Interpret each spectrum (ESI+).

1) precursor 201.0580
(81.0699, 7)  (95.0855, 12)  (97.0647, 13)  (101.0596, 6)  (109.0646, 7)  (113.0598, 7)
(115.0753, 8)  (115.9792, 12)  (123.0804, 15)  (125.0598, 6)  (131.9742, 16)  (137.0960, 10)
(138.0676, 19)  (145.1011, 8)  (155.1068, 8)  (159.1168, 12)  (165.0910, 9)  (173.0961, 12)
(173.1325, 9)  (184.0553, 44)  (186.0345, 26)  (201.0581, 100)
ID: Ion C9H13O3S+, likely [M+H]+ of C9H12O3S; structure open. Eluted at 298 s.
Annotated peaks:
- 201.0581: C9H13O3S+ precursor
- 186.0345: C8H10O3S+•
- 184.0553: C9H12O2S+•
- 138.0676: C8H10O2+•
- 125.0598: C7H9O2+ loss of C2H4OS
- 115.0753: C6H11O2+ loss of C3H2OS
- 113.0598: C6H9O2+ loss of C3H4OS
- 109.0646: C7H9O+ loss of C2H4O2S
- 101.0596: C5H9O2+ loss of C4H4OS
- 97.0647: C6H9O+ loss of C3H4O2S
- 95.0855: C7H11+ loss of C2H2O3S
- 81.0699: C6H9+ loss of C3H4O3S

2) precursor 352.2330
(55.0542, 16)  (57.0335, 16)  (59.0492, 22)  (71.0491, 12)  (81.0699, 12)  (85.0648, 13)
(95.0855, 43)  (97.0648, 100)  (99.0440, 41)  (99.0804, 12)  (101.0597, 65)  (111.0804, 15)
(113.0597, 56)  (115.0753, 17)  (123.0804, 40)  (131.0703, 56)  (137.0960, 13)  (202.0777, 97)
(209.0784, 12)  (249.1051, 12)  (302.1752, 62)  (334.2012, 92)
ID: Ion C16H34NO7+, likely [M+NH4]+ of C16H30O7; structure open. Eluted at 314 s.
Annotated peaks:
- 131.0703: C6H11O3+
- 115.0753: C6H11O2+
- 113.0597: C6H9O2+
- 111.0804: C7H11O+
- 101.0597: C5H9O2+
- 99.0804: C6H11O+
- 99.0440: C5H7O2+
- 97.0648: C6H9O+
- 95.0855: C7H11+
- 85.0648: C5H9O+
- 81.0699: C6H9+
- 71.0491: C4H7O+
- 59.0492: C3H7O+
- 57.0335: C3H5O+
- 55.0542: C4H7+

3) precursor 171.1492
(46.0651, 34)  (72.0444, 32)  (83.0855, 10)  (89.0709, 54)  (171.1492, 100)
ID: [M+H]+ of C9H18N2O: 3-Cyclohexyl-1,1-dimethylurea, CN(C)C(=O)NC1CCCCC1. Likely class: Organic carbonic acids and derivatives. Eluted at 316 s.
Candidates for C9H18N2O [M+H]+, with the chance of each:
- 3-Cyclohexyl-1,1-dimethylurea, CN(C)C(=O)NC1CCCCC1 0.92
- something else 0.08
Annotated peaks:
- 171.1492: C9H19N2O+ precursor
- 89.0709: C3H9N2O+ loss of C6H10
- 83.0855: C6H11+ (*C1CCCCC1)
- 72.0444: C3H6NO+ loss of C6H13N
- 46.0651: C2H8N+ loss of C7H11NO

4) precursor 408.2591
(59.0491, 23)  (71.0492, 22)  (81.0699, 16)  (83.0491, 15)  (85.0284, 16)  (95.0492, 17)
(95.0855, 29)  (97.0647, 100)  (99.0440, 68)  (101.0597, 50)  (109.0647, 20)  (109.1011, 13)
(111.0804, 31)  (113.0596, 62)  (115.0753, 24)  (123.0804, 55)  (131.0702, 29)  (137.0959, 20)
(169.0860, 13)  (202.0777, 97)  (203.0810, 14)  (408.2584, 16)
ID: Ion C19H38NO8+, likely [M+NH4]+ of C19H34O8; structure open. Eluted at 332 s.
Annotated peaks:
- 408.2584: C19H38NO8+ precursor
- 169.0860: C9H13O3+
- 131.0702: C6H11O3+
- 115.0753: C6H11O2+
- 113.0596: C6H9O2+
- 111.0804: C7H11O+
- 109.1011: C8H13+
- 109.0647: C7H9O+
- 101.0597: C5H9O2+
- 99.0440: C5H7O2+
- 97.0647: C6H9O+
- 95.0855: C7H11+
- 95.0492: C6H7O+
- 85.0284: C4H5O2+
- 83.0491: C5H7O+
- 81.0699: C6H9+
- 71.0492: C4H7O+
- 59.0491: C3H7O+

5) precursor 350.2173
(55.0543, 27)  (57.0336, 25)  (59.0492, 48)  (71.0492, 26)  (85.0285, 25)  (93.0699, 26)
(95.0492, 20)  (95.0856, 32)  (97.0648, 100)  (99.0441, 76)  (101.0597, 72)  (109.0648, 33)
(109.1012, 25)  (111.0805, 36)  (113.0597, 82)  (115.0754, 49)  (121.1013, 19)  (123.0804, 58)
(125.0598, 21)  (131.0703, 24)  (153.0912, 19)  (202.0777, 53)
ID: Ion C16H32NO7+, likely [M+NH4]+ of C16H28O7; structure open. Eluted at 333 s.
Annotated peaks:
- 153.0912: C9H13O2+ loss of C7H19NO5
- 131.0703: C6H11O3+
- 125.0598: C7H9O2+
- 115.0754: C6H11O2+
- 113.0597: C6H9O2+
- 111.0805: C7H11O+
- 109.1012: C8H13+
- 109.0648: C7H9O+
- 101.0597: C5H9O2+
- 99.0441: C5H7O2+
- 97.0648: C6H9O+
- 95.0856: C7H11+
- 95.0492: C6H7O+
- 93.0699: C7H9+
- 85.0285: C4H5O2+
- 71.0492: C4H7O+
- 59.0492: C3H7O+
- 57.0336: C3H5O+
- 55.0543: C4H7+

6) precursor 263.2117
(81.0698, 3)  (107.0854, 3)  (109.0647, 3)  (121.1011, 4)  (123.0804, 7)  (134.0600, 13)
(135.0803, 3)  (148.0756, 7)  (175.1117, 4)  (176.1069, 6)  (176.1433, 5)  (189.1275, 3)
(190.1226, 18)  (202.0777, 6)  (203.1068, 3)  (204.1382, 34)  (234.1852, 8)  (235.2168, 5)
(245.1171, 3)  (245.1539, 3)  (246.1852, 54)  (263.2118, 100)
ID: The ion is C16H27N2O+. Eluted at 342 s.
Annotated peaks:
- 263.2118: C16H27N2O+ precursor
- 246.1852: C16H24NO+ loss of NH3
- 235.2168: C15H27N2+ loss of CO
- 234.1852: C15H24NO+ loss of CH3N
- 204.1382: C13H18NO+ loss of C3H9N
- 190.1226: C12H16NO+ loss of C4H11N
- 189.1275: C13H17O+ loss of C3H10N2
- 176.1433: C12H18N+ loss of C4H9NO
- 176.1069: C11H14NO+ loss of C5H13N
- 175.1117: C12H15O+ loss of C4H12N2
- 148.0756: C9H10NO+ loss of C7H17N
- 135.0803: C9H11O+ loss of C7H16N2
- 134.0600: C8H8NO+ loss of C8H19N
- 109.0647: C7H9O+ loss of C9H18N2
- 107.0854: C8H11+ loss of C8H16N2O
- 81.0698: C6H9+ loss of C10H18N2O

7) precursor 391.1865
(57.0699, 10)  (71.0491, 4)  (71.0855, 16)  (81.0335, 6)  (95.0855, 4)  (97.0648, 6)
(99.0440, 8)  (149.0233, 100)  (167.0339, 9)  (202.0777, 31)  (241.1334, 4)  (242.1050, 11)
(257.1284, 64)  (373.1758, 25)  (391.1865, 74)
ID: Ion C20H27N2O6+, likely [M+H]+ of C20H26N2O6; structure open. Eluted at 344 s.
Annotated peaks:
- 391.1865: C20H27N2O6+ precursor
- 373.1758: C20H25N2O5+ loss of H2O
- 257.1284: C15H17N2O2+ loss of C5H10O4
- 242.1050: C14H14N2O2+•
- 241.1334: C15H17N2O+ loss of C5H10O5
- 167.0339: C8H7O4+
- 149.0233: C8H5O3+
- 99.0440: C5H7O2+
- 97.0648: C6H9O+
- 95.0855: C7H11+
- 81.0335: C5H5O+
- 71.0855: C5H11+
- 71.0491: C4H7O+
- 57.0699: C4H9+

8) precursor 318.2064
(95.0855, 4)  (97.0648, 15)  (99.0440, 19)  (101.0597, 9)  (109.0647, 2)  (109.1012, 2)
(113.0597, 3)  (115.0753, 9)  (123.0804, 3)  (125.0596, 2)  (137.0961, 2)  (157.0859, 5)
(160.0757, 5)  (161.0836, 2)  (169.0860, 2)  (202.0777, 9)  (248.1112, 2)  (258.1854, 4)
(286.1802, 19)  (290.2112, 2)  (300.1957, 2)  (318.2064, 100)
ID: The ion is C19H28NO3+. Eluted at 348 s.
Annotated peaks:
- 318.2064: C19H28NO3+ precursor
- 300.1957: C19H26NO2+ loss of H2O
- 290.2112: C18H28NO2+ loss of CO
- 286.1802: C18H24NO2+ loss of CH4O
- 258.1854: C17H24NO+ loss of C2H4O2
- 169.0860: C9H13O3+ loss of C10H15N
- 160.0757: C10H10NO+ loss of C9H18O2
- 157.0859: C8H13O3+ loss of C11H15N
- 125.0596: C7H9O2+ loss of C12H19NO
- 115.0753: C6H11O2+
- 113.0597: C6H9O2+
- 109.1012: C8H13+
- 109.0647: C7H9O+
- 101.0597: C5H9O2+
- 99.0440: C5H7O2+
- 97.0648: C6H9O+
- 95.0855: C7H11+

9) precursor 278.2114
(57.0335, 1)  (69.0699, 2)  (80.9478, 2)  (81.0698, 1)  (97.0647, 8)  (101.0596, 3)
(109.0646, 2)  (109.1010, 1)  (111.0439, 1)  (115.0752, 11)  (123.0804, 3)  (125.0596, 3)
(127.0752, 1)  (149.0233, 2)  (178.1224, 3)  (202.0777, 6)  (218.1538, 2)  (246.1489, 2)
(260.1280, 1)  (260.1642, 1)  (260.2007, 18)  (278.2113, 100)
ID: Ion C17H28NO2+, likely [M+H]+ of C17H27NO2; structure open. Eluted at 349 s.
Annotated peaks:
- 278.2113: C17H28NO2+ precursor
- 260.2007: C17H26NO+ loss of H2O
- 218.1538: C14H20NO+ loss of C3H8O
- 178.1224: C11H16NO+ loss of C6H12O
- 127.0752: C7H11O2+ loss of C10H17N
- 125.0596: C7H9O2+ loss of C10H19N
- 115.0752: C6H11O2+ loss of C11H17N
- 111.0439: C6H7O2+ loss of C11H21N
- 109.1010: C8H13+ loss of C9H15NO2
- 109.0646: C7H9O+ loss of C10H19NO
- 101.0596: C5H9O2+ loss of C12H19N
- 97.0647: C6H9O+ loss of C11H19NO
- 81.0698: C6H9+ loss of C11H19NO2
- 69.0699: C5H9+
- 57.0335: C3H5O+

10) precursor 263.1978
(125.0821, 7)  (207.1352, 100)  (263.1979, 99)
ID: Ion C13H23N6+, likely [M+H]+ of C13H22N6; structure open. Likely class: Triazines. Eluted at 350 s.
Candidates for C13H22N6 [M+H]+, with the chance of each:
- CC(C)(C)Nc1nc(NC2CC2)nc(NC2CC2)n1 (in silico) 0.16
- C=CCNc1nc(NCC=C)nc(NC(C)(C)C)n1 (in silico) 0.03
- something else 0.81
Annotated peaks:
- 263.1979: C13H23N6+ precursor
- 207.1352: C9H15N6+ loss of C4H8
- 125.0821: C5H9N4+ loss of C8H14N2

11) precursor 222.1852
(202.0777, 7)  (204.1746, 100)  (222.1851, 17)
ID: Ion C14H24NO+, likely [M+H]+ of C14H23NO; structure open. Eluted at 353 s.
Annotated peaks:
- 222.1851: C14H24NO+ precursor
- 204.1746: C14H22N+ loss of H2O

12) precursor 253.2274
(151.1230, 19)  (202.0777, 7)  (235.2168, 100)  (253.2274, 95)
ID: Ion C15H29N2O+, likely [M+H]+ of C15H28N2O; structure open. Eluted at 361 s.
Annotated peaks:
- 253.2274: C15H29N2O+ precursor
- 235.2168: C15H27N2+ loss of H2O
- 151.1230: C9H15N2+ loss of C6H14O

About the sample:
Source given for the study: environmental samples
Preparation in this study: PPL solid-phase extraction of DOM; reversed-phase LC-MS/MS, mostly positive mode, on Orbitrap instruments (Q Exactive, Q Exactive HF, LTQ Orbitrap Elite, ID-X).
Material: algae extract
Extract: PPL solid-phase extraction
Method: laboratory 19
Study: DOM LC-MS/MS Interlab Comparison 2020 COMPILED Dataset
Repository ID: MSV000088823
